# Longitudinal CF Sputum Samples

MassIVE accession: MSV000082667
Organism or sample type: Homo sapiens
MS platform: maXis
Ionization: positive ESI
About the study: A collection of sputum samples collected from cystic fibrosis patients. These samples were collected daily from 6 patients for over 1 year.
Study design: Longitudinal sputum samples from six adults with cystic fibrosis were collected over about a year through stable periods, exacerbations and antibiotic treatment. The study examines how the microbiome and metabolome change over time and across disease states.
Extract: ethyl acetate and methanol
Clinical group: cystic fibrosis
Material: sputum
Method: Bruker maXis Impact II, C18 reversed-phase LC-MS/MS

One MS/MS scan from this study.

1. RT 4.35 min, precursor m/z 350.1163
25-100%: 106.0648 [C7H8N+] 114.0367 [C5H8NS+] 160.0432 [C6H10NO2S+] 201.1250. 5-25%: 86.0967 [C5H12N+] 87.0256 [C4H7S+] 91.0558 107.0693 116.0322 118.0652 [C8H8N+] 142.0309 [C6H8NOS+] 146.0628 [C6H12NOS+] 161.0460 189.0676 [C7H13N2O2S+] 201.0467 [C11H9N2S+] 201.0674 [C8H13N2O2S+] 202.0714 202.1270 229.1171 [C10H17N2O4+] 231.0869 242.1542 259.0739 [C10H15N2O4S+] 261.1098 305.0947 [C15H17N2O3S+] 306.1255 [C15H20N3O2S+] 333.0909 [C16H17N2O4S+]. 0-5%: 143.0339 [C6H7O4+] 277.1000 [C14H17N2O2S+].
Interpretation: Composition C16H20N3O4S+; not identified further.
